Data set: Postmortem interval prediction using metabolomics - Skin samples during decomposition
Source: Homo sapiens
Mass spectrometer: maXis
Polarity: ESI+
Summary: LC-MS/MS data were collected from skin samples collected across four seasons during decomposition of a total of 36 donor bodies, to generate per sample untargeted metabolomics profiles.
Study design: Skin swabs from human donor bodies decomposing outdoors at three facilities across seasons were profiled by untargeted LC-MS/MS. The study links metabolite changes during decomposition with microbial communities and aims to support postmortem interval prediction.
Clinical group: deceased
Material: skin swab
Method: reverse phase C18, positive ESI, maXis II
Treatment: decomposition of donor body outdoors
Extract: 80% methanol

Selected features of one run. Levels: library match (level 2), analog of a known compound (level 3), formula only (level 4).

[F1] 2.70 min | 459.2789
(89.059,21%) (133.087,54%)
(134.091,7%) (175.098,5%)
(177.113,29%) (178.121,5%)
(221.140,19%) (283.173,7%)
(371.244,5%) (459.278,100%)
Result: Main product ions: 283.173 C12H27O7+, 221.140 C10H21O5+, 177.113 C8H17O4+, 175.098 C8H15O4+, 133.087 C6H13O3+, 89.059 C4H9O2+. Level 3: C20H42O11 | [M+H]+ | decaethylene glycol or isomer | C(COCCOCCOCCO)OCCOCCOCCOCCOCCOCCO

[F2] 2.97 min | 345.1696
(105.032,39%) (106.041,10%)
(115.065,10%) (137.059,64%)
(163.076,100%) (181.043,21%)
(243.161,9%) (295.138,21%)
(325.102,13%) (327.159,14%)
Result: Assigned ions: 327.159 C20H23O4+, 163.076 C10H11O2+, 137.059 C8H9O2+, 105.032 C7H5O+. Composition C20H25O5+; not identified further. Estimated probability 0.99.
Ranked candidates for C20H26O6 [M+H-H2O]+: Secoisolariciresinol, COc1cc(CC(CO)C(CO)Cc2ccc(O)c(OC)c2)ccc1O: 0.25 | not listed: 0.75

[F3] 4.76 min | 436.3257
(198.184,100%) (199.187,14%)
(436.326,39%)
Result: Ion C22H46NO7+, likely [M+H]+ of C22H45NO7; structure open. Estimated probability 0.97.
Ranked candidates for C22H45NO7 [M+H]+: CCCCCCCCCC(=O)NCCOCCOCCOCCOCCOCCO (in silico): 0.23 | not listed: 0.77

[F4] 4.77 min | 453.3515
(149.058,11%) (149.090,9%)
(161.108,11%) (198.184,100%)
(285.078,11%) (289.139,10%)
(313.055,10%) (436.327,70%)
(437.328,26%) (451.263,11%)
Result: Composition C22H49N2O7+; not identified further. Another ion of the same compound would help confirm this. Estimated probability 0.92.

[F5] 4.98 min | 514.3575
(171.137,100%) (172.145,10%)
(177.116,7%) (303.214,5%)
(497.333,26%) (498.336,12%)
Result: Fragment formulas: 497.333 C24H49O10+, 171.137 C10H19O2+. Ion C24H52NO10+, likely [M+NH4]+ of C24H48O10; structure open. Estimated probability 0.96.
Ranked candidates for C24H48O10 [M+NH4]+: CCCCCCCC(=O)OCCOCCOCCOCCOCCOCCOCCOCCO: 0.42 | CCCCC(CC)C(=O)OCCOCCOCCOCCOCCOCCOCCOCCO: 0.23 | not listed: 0.35

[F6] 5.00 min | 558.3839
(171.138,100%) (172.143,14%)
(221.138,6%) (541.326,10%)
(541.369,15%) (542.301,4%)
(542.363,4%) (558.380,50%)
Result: Composition C26H56NO11+; not identified further. Another ion of the same compound would help confirm this. Estimated probability 0.96.

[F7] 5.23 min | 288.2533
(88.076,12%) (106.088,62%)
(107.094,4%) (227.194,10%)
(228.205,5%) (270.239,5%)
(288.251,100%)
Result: Fragment formulas: 106.088 C4H12NO2+, 88.076 C4H10NO+. Ion C16H34NO3+, likely [M+H]+ of C16H33NO3; structure open. Estimated probability 1.00.
Ranked candidates for C16H33NO3 [M+H]+: Lauryl diethanolamide, CCCCCCCCCCCC(=O)N(CCO)CCO: 0.34 | not listed: 0.66

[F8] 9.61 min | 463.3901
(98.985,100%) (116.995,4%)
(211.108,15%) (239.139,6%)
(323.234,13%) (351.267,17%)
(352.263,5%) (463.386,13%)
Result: Main product ions: 351.267 C18H40O4P+, 323.234 C16H36O4P+, 211.108 C8H20O4P+, 98.985 H4O4P+. Ion C26H56O4P+, likely [M+H]+ of C26H55O4P; structure open. Estimated probability 0.96.
Ranked candidates for C26H55O4P [M+H]+: decyl dioctyl phosphate, CCCCCCCCCCOP(=O)(OCCCCCCCC)OCCCCCCCC: 0.46 | decyl bis(6-methylheptyl) phosphate, CCCCCCCCCCOP(=O)(OCCCCCC(C)C)OCCCCCC(C)C: 0.08 | bis(2-ethylhexyl) 8-methylnonyl phosphate, CCCCC(CC)COP(=O)(OCCCCCCCC(C)C)OCC(CC)CCCC: 0.03 | CCCCCCCCCCOP(=O)(OCC(CC)CCCC)OCC(CC)CCCC (in silico): 0.03 | not listed: 0.40
